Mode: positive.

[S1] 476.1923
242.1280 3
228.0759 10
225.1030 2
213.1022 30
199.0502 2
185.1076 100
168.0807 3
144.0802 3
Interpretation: Assigned ions: 228.0759 C12H10N3O2+, 213.1022 C13H13N2O+, 185.1076 C12H13N2+, 168.0807 C12H10N+, 144.0802 C10H10N+. Level 3: related to the [M+H]+ ion of Scequinadoline I, CC(C)C1(O)NC(=O)C(CC2(O)c3ccccc3N3C(=O)C(C)(C)NC32)n2c1nc1ccccc1c2=O, with -C2H4 (-28.0313 Da). Likely C25H25N5O5, observed as [M+H]+. The formula is firmer than the structure. tR 4.3 min.

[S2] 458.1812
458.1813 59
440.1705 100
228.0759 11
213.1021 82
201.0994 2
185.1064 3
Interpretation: Fragments: 440.1705 C25H22N5O3+, 228.0759 C12H10N3O2+, 213.1021 C13H13N2O+. Ion formula C25H24N5O4+; adduct and structure open. Class: Diazanaphthalenes. tR 4.5 min.

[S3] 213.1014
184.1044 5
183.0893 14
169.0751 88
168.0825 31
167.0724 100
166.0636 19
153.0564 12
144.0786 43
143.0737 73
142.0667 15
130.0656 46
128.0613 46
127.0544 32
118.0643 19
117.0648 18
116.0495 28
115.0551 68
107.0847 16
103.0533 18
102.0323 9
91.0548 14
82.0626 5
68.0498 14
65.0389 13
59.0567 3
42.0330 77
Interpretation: Main product ions: 169.0751 C11H9N2+, 130.0656 C9H8N+, 115.0551 C9H7+, 42.0330 C2H4N+. Ion formula C13H13N2O+; adduct and structure open. Possibly formed in the source. tR 4.6 min.

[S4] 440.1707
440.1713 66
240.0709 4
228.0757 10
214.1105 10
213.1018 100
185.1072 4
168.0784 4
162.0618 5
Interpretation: Main product ions: 228.0757 C12H10N3O2+, 213.1018 C13H13N2O+, 185.1072 C12H13N2+. Ion formula C25H22N5O3+; adduct and structure open. tR 4.6 min.

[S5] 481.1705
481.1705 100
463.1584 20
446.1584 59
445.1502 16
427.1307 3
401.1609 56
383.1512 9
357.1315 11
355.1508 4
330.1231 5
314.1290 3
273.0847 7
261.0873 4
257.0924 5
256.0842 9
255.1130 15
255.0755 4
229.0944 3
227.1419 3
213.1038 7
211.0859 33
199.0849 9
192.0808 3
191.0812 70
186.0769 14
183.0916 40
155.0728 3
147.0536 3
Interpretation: Main product ions: 445.1502 C24H21N4O5+, 211.0859 C13H11N2O+, 191.0812 C10H11N2O2+, 183.0916 C12H11N2+. Ion C24H25N4O7+, likely [M+H]+ of C24H24N4O7; structure open. tR 4.6 min.
Chance of each structure for C24H24N4O7 [M+H]+: CC(O)c1nc2ccccc2c(=O)n1C(CC1(O)c2ccccc2N2C(=O)C(C)N(O)C21)C(=O)O (in silico) (0.10); not listed (0.90)

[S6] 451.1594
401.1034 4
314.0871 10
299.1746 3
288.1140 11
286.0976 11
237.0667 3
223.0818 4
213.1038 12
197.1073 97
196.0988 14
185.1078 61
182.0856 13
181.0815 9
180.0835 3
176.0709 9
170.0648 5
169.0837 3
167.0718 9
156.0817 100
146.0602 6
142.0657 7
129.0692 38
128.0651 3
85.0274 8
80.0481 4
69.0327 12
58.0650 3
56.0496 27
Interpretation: Main product ions: 197.1073 C13H13N2+, 185.1078 C12H13N2+, 156.0817 C11H10N+, 129.0692 C10H9+. Level 3: C23H22N4O6 | [M+H]+ | CC1(C)C(=O)N2c3ccccc3C(O)(CC(C(=O)O)n3cnc4ccccc4c3=O)C2N1O or isomer. (Diazanaphthalenes). tR 4.7 min.

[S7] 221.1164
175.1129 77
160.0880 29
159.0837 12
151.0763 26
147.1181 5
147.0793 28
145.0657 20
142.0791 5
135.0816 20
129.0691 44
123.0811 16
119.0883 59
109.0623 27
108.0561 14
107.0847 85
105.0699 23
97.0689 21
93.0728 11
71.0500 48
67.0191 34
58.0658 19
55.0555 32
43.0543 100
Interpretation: Fragments: 175.1129 C12H15O+, 151.0763 C9H11O2+, 129.0691 C10H9+, 107.0847 C8H11+, 71.0500 C4H7O+, 43.0543 C3H7+. Ion C13H17O3+, likely [M+H]+ of C13H16O3; structure open. tR 5.0 min.
Chance of each structure for C13H16O3 [M+H]+: 1-Oxo-ibuprofen, CC(C)C(=O)c1ccc(C(C)C(=O)O)cc1 (0.09); 8-hydroxy-3,4,7,7-tetramethyl-8H-isochromen-6-one, CC1=C(C)C2=CC(=O)C(C)(C)C(O)C2=CO1 (0.04); not listed (0.87)

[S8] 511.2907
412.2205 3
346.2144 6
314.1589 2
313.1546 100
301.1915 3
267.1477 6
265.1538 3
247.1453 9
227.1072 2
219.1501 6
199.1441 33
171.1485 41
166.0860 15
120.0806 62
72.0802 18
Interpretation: Main product ions: 313.1546 C18H21N2O3+, 171.1485 C9H19N2O+, 120.0806 C8H10N+. Ion C28H39N4O5+, likely [M+H]+ of C28H38N4O5; structure open. Class: Polypeptides. tR 5.0 min.
Chance of each structure for C28H38N4O5 [M+H]+: CC(C)C(N)C(=O)NC(C(=O)NC(Cc1ccccc1)C(=O)NC(Cc1ccccc1)C(=O)O)C(C)C (in silico) (0.20); Bilaid A, CC(C)C(NC(=O)C(N)Cc1ccccc1)C(=O)NC(C(=O)NC(Cc1ccccc1)C(=O)O)C(C)C (0.03); not listed (0.77)

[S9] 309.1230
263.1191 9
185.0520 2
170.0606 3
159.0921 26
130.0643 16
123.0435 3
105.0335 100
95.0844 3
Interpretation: Main product ions: 159.0921 C10H11N2+, 130.0643 C9H8N+, 105.0335 C7H5O+. Tentative: N-Benzoyl-L-Tryptophan (C18H16N2O3, [M+H]+), O=C(NC(Cc1c[nH]c2ccccc12)C(=O)O)c1ccccc1, or a close isomer. (Benzenoids > Benzene and substituted derivatives). tR 5.0 min.

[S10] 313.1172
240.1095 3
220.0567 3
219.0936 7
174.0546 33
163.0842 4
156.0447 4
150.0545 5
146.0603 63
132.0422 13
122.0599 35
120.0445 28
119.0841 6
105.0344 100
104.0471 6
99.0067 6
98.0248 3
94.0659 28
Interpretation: Fragments: 174.0546 C10H8NO2+, 146.0603 C9H8NO+, 122.0599 C7H8NO+, 105.0344 C7H5O+. Ion C17H17N2O4+, likely [M+H]+ of C17H16N2O4; structure open. tR 5.1 min.
Chance of each structure for C17H16N2O4 [M+H]+: Nc1ccccc1C(=O)CC(NC(=O)c1ccccc1)C(=O)O (in silico) (0.12); not listed (0.88)

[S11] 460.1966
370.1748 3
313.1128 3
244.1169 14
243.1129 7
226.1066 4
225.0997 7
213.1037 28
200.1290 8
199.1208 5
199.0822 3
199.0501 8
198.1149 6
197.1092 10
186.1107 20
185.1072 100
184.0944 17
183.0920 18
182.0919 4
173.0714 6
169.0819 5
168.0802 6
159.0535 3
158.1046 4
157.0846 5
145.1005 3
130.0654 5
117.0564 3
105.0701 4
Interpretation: Peaks explained: 243.1129 C14H15N2O2+, 213.1037 C13H13N2O+, 200.1290 C10H18NO3+, 199.0501 C11H7N2O2+, 185.1072 C12H13N2+, 183.0920 C12H11N2+. Ion C25H26N5O4+, likely [M+H]+ of C25H25N5O4; structure open. Class: Diazanaphthalenes. tR 5.1 min.
Chance of each structure for C25H25N5O4 [M+H]+: CC1NC(=O)C(CC2(O)c3ccccc3N3C(=O)C(C)(C)NC32)n2c1nc1ccccc1c2=O (0.39); CC1NC2N(C1=O)c1ccccc1C21CC(C)n2c(nc3ccccc3c2=O)C(C)(NC=O)O1 (0.10); CC(C)C1NC2N(C1=O)c1ccccc1C2(O)CC1C(=O)NCc2nc3ccccc3c(=O)n21 (in silico) (0.05); not listed (0.46)

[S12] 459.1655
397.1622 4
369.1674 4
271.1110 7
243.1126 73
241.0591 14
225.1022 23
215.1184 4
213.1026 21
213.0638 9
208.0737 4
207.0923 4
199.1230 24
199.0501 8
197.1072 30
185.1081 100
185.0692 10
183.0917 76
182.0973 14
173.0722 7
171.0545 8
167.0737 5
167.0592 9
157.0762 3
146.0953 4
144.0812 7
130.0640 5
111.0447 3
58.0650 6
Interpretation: Fragments: 243.1126 C14H15N2O2+, 225.1022 C14H13N2O+, 199.1230 C13H15N2+, 197.1072 C13H13N2+, 185.1081 C12H13N2+, 183.0917 C12H11N2+. Best ion formula, uncertain: C25H23N4O5+. tR 5.1 min.

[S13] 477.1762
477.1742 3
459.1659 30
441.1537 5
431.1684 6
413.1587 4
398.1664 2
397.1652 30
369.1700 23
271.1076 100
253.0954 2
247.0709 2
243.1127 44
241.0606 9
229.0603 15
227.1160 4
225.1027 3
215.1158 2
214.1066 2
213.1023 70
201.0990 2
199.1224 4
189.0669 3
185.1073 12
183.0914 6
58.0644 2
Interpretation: Peaks explained: 459.1659 C25H23N4O5+, 271.1076 C15H15N2O3+, 243.1127 C14H15N2O2+, 229.0603 C12H9N2O3+, 213.1023 C13H13N2O+, 185.1073 C12H13N2+. Ion C25H25N4O6+, likely [M+H]+ of C25H24N4O6; structure open. Class: Carboxylic acids and derivatives. tR 5.2 min.
Chance of each structure for C25H24N4O6 [M+H]+: CC(=O)c1nc2ccccc2c(=O)n1C(CC1(O)c2ccccc2N2C(=O)C(C)(C)NC21)C(=O)O (0.23); not listed (0.77)

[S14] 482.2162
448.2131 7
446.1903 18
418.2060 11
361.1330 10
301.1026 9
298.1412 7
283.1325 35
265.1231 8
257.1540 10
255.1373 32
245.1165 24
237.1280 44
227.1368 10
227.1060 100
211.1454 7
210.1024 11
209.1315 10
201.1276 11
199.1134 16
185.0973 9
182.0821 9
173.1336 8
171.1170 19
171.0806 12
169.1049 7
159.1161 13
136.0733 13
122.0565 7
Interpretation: Peaks explained: 283.1325 C18H19O3+, 255.1373 C17H19O2+, 245.1165 C15H17O3+, 237.1280 C17H17O+, 227.1060 C15H15O2+, 171.1170 C13H15+. Ion formula C27H32NO7+; adduct and structure open. Class: Carboxylic acids and derivatives. tR 5.2 min.

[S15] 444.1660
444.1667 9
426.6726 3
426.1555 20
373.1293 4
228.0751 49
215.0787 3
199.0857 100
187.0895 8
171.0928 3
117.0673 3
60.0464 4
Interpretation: Fragment formulas: 426.1555 C24H20N5O3+, 373.1293 C21H17N4O3+. Ion C24H22N5O4+, likely [M+H]+ of C24H21N5O4; structure open. Class: Diazanaphthalenes. tR 5.3 min.
Chance of each structure for C24H21N5O4 [M+H]+: BRD-K35234321-001-01-9, CC1C(=O)N2c3ccccc3C3(O)CC4C(=O)NC(C)(c5nc6ccccc6c(=O)n54)N1C23 (0.41); Fumiquinazoline, CC1NC2N(C1=O)c1ccccc1C21CC2C(=O)NC(C)(O1)c1nc3ccccc3c(=O)n12 (0.04); not listed (0.55)

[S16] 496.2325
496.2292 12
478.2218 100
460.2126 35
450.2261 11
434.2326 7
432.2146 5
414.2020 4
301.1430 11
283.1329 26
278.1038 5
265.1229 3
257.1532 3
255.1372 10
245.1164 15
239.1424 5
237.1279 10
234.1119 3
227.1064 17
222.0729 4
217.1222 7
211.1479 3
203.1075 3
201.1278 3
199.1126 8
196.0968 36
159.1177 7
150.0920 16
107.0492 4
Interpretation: Peaks explained: 478.2218 C28H32NO6+, 460.2126 C28H30NO5+, 283.1329 C18H19O3+, 196.0968 C10H14NO3+. Ion formula C28H34NO7+; adduct and structure open. tR 5.6 min.

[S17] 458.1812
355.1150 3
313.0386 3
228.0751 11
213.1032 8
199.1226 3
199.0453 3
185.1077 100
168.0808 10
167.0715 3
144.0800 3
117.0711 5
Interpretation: Main product ions: 213.1032 C13H13N2O+, 185.1077 C12H13N2+, 168.0808 C12H10N+. Ion formula C25H24N5O4+; adduct and structure open. Class: Diazanaphthalenes. tR 5.7 min.

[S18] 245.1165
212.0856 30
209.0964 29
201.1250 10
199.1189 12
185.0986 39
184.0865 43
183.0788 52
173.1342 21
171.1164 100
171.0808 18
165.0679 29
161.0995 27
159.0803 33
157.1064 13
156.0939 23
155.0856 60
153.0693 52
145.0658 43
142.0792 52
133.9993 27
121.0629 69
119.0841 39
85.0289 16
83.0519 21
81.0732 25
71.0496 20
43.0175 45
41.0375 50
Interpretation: Peaks explained: 171.1164 C13H15+, 155.0856 C12H11+, 153.0693 C12H9+, 145.0658 C10H9O+, 43.0175 C2H3O+, 41.0375 C3H5+. Ion C15H17O3+, likely [M+H]+ of C15H16O3; structure open. tR 6.0 min.

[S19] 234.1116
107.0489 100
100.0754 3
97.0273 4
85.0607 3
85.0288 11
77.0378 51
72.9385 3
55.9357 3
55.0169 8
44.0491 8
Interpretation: Main product ions: 107.0489 C7H7O+, 85.0288 C4H5O2+, 77.0378 C6H5+, 55.0169 C3H3O+. Ion formula C13H16NO3+; adduct and structure open. tR 6.0 min.

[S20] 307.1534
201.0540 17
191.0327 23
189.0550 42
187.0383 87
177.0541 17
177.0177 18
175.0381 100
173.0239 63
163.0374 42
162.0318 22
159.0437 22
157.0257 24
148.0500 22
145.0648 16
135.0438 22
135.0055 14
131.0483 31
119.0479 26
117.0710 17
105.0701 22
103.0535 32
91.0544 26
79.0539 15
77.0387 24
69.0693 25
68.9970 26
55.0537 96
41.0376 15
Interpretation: Ion C17H23O5+, likely [M+H]+ of C17H22O5; structure open. tR 6.2 min.
Chance of each structure for C17H22O5 [M+H]+: CCCCCCCC1CC2=CC(=O)C(C(=O)O)=C(O)C2=CO1 (0.15); not listed (0.85)

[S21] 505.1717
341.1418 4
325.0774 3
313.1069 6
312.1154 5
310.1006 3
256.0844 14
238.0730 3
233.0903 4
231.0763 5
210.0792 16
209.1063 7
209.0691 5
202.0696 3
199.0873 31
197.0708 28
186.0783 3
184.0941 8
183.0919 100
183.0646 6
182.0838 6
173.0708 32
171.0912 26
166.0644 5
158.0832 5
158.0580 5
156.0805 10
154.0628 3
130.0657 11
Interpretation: Main product ions: 183.0919 C12H11N2+, 173.0708 C10H9N2O+. Ion C26H25N4O7+, likely [M+H]+ of C26H24N4O7; structure open. Class: Carboxylic acids and derivatives. tR 6.4 min.
Chance of each structure for C26H24N4O7 [M+H]+: Tryptoquialanine B, CC(=O)OC(C)c1nc2ccccc2c(=O)n1C1CC2(OC1=O)c1ccccc1N1C(=O)C(C)N(O)C12 (0.18); CC(=O)ON1C(C)C(=O)N2c3ccccc3C3(CC(n4c(C(C)O)nc5ccccc5c4=O)C(=O)O3)C21 (in silico) (0.08); not listed (0.74)

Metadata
Source: Penicillium atrosanguineum
Instrument: 6545 Q-TOF LC/MS
Preparation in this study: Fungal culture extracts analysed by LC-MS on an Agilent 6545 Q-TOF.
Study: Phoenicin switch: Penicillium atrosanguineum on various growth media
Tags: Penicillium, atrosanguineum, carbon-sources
